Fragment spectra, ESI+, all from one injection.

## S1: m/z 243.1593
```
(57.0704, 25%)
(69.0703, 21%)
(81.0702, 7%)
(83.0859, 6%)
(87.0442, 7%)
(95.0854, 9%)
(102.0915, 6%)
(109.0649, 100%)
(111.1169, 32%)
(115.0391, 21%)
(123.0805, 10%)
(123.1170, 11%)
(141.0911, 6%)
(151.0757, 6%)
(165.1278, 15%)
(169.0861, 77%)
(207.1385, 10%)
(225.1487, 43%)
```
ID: C13H23O4+; most likely C13H22O4 as [M+H]+. No structure assigned. Retention 2.9 min.
Annotated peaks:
225.1487: C13H21O3+ loss of H2O
207.1385: C13H19O2+ loss of 2 H2O
169.0861: C9H13O3+ loss of C4H10O
165.1278: C11H17O+ loss of C2H6O3
141.0911: C8H13O2+ loss of C5H10O2
123.1170: C9H15+ loss of C4H8O4
123.0805: C8H11O+ loss of C5H12O3
115.0391: C5H7O3+ loss of C8H16O
111.1169: C8H15+ loss of C5H8O4
109.0649: C7H9O+ loss of C6H14O3
95.0854: C7H11+ loss of C6H12O4
87.0442: C4H7O2+ loss of C9H16O2
83.0859: C6H11+ loss of C7H12O4
81.0702: C6H9+ loss of C7H14O4
69.0703: C5H9+ loss of C8H14O4
57.0704: C4H9+ loss of C9H14O4

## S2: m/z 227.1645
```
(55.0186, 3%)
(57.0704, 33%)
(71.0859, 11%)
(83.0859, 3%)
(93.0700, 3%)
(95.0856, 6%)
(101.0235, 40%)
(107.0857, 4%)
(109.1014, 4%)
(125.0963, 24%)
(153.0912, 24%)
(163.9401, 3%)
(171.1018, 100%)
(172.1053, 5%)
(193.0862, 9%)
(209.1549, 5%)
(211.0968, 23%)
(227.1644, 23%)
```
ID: Ion formula C13H23O3+; adduct and structure open. Retention 3.0 min.
Annotated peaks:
227.1644: precursor
209.1549: C13H21O2+ loss of H2O
171.1018: C9H15O3+ loss of C4H8
153.0912: C9H13O2+ loss of C4H10O
125.0963: C8H13O+ loss of C5H10O2
109.1014: C8H13+ loss of C5H10O3
101.0235: C4H5O3+ loss of C9H18
95.0856: C7H11+ loss of C6H12O3
71.0859: C5H11+ loss of C8H12O3
57.0704: C4H9+ loss of C9H14O3

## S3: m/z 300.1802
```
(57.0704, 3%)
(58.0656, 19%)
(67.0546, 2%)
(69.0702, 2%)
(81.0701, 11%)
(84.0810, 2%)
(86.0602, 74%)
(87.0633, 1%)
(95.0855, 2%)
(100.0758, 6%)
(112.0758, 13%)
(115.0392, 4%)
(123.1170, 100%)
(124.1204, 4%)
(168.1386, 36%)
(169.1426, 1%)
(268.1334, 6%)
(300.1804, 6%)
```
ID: Ion formula C15H26NO5+; adduct and structure open. Retention 3.0 min.
Annotated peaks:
300.1804: precursor
168.1386: C10H18NO+ loss of C5H8O4
123.1170: C9H15+ loss of C6H11NO5
112.0758: C6H10NO+ loss of C9H16O4
100.0758: C5H10NO+
86.0602: C4H8NO+
81.0701: C6H9+
58.0656: C3H8N+

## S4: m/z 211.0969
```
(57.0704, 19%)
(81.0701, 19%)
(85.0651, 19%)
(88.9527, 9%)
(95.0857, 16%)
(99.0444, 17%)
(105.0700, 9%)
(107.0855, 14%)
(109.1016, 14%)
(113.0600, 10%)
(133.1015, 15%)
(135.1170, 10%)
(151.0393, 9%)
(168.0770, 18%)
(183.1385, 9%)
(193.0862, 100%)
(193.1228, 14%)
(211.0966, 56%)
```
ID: Ion formula C11H15O4+; adduct and structure open. Retention 3.0 min.
Annotated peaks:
211.0966: precursor
193.0862: C11H13O3+ loss of H2O
151.0393: C8H7O3+ loss of C3H8O
133.1015: C10H13+ loss of CH2O4
113.0600: C6H9O2+ loss of C5H6O2
109.1016: C8H13+ loss of C3H2O4
107.0855: C8H11+ loss of C3H4O4
105.0700: C8H9+ loss of C3H6O4
99.0444: C5H7O2+ loss of C6H8O2
95.0857: C7H11+ loss of C4H4O4
85.0651: C5H9O+ loss of C6H6O3
81.0701: C6H9+ loss of C5H6O4
57.0704: C4H9+ loss of C7H6O4

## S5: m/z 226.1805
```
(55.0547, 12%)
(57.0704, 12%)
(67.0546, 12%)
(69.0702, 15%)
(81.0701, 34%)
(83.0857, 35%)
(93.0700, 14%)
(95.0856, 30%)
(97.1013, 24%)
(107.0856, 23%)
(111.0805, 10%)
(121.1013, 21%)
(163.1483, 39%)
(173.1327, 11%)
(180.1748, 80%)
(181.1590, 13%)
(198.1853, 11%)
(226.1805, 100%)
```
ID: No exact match. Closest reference: FA 13:1;O2 ([M+H-H2O]+ 227.1642), shifted by -0.9840 (+HN -O). (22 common, 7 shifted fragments) That gives C13H24NO2+. Most simply O replaced by NH (such as acid to amide), position undetermined. The scaffold is a hypothesis. Retention 3.0 min.
Annotated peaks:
226.1805: precursor
181.1590: C12H21O+ loss of CH3NO
180.1748: C12H22N+ loss of CH2O2
163.1483: C12H19+ loss of CH5NO2
121.1013: C9H13+ loss of C4H11NO2
111.0805: C7H11O+ loss of C6H13NO
107.0856: C8H11+ loss of C5H13NO2
97.1013: C7H13+ loss of C6H11NO2
95.0856: C7H11+ loss of C6H13NO2
93.0700: C7H9+ loss of C6H15NO2
83.0857: C6H11+ loss of C7H13NO2
81.0701: C6H9+ loss of C7H15NO2
69.0702: C5H9+ loss of C8H15NO2
67.0546: C5H7+ loss of C8H17NO2
57.0704: C4H9+ loss of C9H15NO2
55.0547: C4H7+ loss of C9H17NO2

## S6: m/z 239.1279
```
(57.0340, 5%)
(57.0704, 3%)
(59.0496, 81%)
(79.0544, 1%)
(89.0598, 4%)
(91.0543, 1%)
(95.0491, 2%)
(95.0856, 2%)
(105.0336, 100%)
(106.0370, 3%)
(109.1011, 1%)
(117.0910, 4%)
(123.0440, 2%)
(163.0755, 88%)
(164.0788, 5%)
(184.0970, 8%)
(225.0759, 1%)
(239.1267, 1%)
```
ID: C13H19O4+; most likely C13H18O4 as [M+H]+. No structure assigned. Retention 3.1 min.
Candidates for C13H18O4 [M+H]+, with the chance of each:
2-[2-(2-methoxyethoxy)ethoxy]-1-phenylethanone, COCCOCCOCC(=O)c1ccccc1 14%
1-(2-hydroxypropoxy)propan-2-yl benzoate, CC(O)COCC(C)OC(=O)c1ccccc1 9%
none of these 77%
Annotated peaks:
239.1267: precursor
163.0755: C10H11O2+ loss of C3H8O2
117.0910: C6H13O2+ loss of C7H6O2
105.0336: C7H5O+ loss of C6H14O3
59.0496: C3H7O+ loss of C10H12O3
57.0340: C3H5O+ loss of C10H14O3

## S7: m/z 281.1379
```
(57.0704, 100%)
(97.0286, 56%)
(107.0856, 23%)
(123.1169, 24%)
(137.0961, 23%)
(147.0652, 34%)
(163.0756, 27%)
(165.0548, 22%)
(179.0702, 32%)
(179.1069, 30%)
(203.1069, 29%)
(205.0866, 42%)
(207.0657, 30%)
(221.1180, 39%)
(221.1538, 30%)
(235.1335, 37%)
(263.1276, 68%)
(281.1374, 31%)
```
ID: Ion formula C15H21O5+; adduct and structure open. Retention 3.2 min.
Annotated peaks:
281.1374: precursor
263.1276: C15H19O4+ loss of H2O
235.1335: C14H19O3+ loss of CH2O2
221.1180: C13H17O3+ loss of C2H4O2
207.0657: C11H11O4+ loss of C4H10O
205.0866: C12H13O3+ loss of C3H8O2
203.1069: C13H15O2+ loss of C2H6O3
179.1069: C11H15O2+ loss of C4H6O3
179.0702: C10H11O3+ loss of C5H10O2
165.0548: C9H9O3+ loss of C6H12O2
163.0756: C10H11O2+ loss of C5H10O3
147.0652: C6H11O4+ loss of C9H10O
137.0961: C9H13O+ loss of C6H8O4
123.1169: C9H15+ loss of C6H6O5
107.0856: C8H11+ loss of C7H10O5
97.0286: C5H5O2+ loss of C10H16O3
57.0704: C4H9+

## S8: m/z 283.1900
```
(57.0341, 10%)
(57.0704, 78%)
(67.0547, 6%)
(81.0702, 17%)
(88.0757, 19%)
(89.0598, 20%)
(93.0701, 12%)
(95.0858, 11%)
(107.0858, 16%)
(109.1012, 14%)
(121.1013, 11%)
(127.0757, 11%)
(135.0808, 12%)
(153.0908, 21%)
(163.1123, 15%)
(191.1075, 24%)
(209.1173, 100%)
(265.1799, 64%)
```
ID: Ion formula C16H27O4+; adduct and structure open. Retention 3.2 min.
Annotated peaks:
265.1799: C16H25O3+ loss of H2O
209.1173: C12H17O3+ loss of C4H10O
163.1123: C11H15O+ loss of C5H12O3
153.0908: C9H13O2+ loss of C7H14O2
135.0808: C9H11O+ loss of C7H16O3
127.0757: C7H11O2+ loss of C9H16O2
121.1013: C9H13+ loss of C7H14O4
109.1012: C8H13+ loss of C8H14O4
107.0858: C8H11+ loss of C8H16O4
95.0858: C7H11+ loss of C9H16O4
93.0701: C7H9+ loss of C9H18O4
81.0702: C6H9+
67.0547: C5H7+
57.0704: C4H9+
57.0341: C3H5O+

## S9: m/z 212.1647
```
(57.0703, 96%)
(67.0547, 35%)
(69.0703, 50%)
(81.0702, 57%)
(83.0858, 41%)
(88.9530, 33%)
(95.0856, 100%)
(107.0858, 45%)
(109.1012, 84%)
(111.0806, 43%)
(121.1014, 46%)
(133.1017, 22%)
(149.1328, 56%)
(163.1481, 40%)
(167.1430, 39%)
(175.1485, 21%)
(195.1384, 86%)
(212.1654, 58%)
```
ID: Ion formula C12H22NO2+; adduct and structure open. Retention 3.2 min.
Annotated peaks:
212.1654: precursor
195.1384: C12H19O2+ loss of NH3
167.1430: C11H19O+ loss of CH3NO
149.1328: C11H17+ loss of CH5NO2
133.1017: C10H13+ loss of C2H9NO2
121.1014: C9H13+ loss of C3H9NO2
111.0806: C7H11O+ loss of C5H11NO
109.1012: C8H13+ loss of C4H9NO2
107.0858: C8H11+ loss of C4H11NO2
95.0856: C7H11+ loss of C5H11NO2
83.0858: C6H11+ loss of C6H11NO2
81.0702: C6H9+ loss of C6H13NO2
69.0703: C5H9+ loss of C7H13NO2
67.0547: C5H7+ loss of C7H15NO2
57.0703: C4H9+ loss of C8H13NO2

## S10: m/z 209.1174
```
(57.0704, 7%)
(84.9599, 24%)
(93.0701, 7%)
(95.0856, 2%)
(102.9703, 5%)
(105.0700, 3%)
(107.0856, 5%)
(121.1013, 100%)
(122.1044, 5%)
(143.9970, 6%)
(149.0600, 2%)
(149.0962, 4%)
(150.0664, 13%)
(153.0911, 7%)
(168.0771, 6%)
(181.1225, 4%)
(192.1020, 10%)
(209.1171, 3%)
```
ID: Ion formula C12H17O3+; adduct and structure open. Retention 3.3 min.
Annotated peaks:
209.1171: precursor
153.0911: C9H13O2+ loss of C3H4O
121.1013: C9H13+ loss of C3H4O3
107.0856: C8H11+ loss of C4H6O3
93.0701: C7H9+ loss of C5H8O3
57.0704: C4H9+ loss of C8H8O3

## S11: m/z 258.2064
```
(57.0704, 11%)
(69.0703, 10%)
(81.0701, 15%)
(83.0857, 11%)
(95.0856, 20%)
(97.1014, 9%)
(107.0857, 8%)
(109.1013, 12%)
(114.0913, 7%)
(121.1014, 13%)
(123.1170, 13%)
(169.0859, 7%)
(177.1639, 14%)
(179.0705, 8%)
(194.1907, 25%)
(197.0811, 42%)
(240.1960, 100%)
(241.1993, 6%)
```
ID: Ion formula C14H28NO3+; adduct and structure open. Retention 3.3 min.
Annotated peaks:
240.1960: C14H26NO2+ loss of H2O
194.1907: C13H24N+ loss of CH2O2 + H2O
177.1639: C13H21+ loss of CH7NO3
123.1170: C9H15+ loss of C5H13NO3
121.1014: C9H13+ loss of C5H15NO3
109.1013: C8H13+ loss of C6H15NO3
107.0857: C8H11+ loss of C6H17NO3
97.1014: C7H13+ loss of C7H15NO3
95.0856: C7H11+ loss of C7H17NO3
83.0857: C6H11+ loss of C8H17NO3
81.0701: C6H9+ loss of C8H19NO3
69.0703: C5H9+ loss of C9H19NO3
57.0704: C4H9+

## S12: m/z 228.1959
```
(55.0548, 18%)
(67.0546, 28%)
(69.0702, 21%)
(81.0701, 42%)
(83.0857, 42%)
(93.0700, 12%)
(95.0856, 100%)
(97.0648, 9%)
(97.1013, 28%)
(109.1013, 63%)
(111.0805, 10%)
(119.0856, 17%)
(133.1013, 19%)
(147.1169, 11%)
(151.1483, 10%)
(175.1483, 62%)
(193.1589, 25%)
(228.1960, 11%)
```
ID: Ion formula C13H26NO2+; adduct and structure open. Likely class: Fatty Acyls. Retention 3.3 min.
Annotated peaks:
228.1960: precursor
193.1589: C13H21O+ loss of H2O + NH3
175.1483: C13H19+ loss of 2 H2O + NH3
151.1483: C11H19+ loss of C2H7NO2
147.1169: C11H15+ loss of C2H11NO2
133.1013: C10H13+ loss of C3H13NO2
119.0856: C9H11+ loss of C4H15NO2
111.0805: C7H11O+ loss of C6H15NO
109.1013: C8H13+ loss of C5H13NO2
97.1013: C7H13+ loss of C6H13NO2
97.0648: C6H9O+ loss of C7H17NO
95.0856: C7H11+ loss of C6H15NO2
93.0700: C7H9+ loss of C6H17NO2
83.0857: C6H11+ loss of C7H15NO2
81.0701: C6H9+ loss of C7H17NO2
69.0702: C5H9+ loss of C8H17NO2
67.0546: C5H7+ loss of C8H19NO2
55.0548: C4H7+ loss of C9H19NO2

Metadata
Source given for the study: environmental samples
Mass spectrometer: Q Exactive
Preparation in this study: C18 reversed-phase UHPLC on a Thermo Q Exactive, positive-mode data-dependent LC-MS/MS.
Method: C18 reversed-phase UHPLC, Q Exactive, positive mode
Project: EMP 500 Metabolomics
Accession: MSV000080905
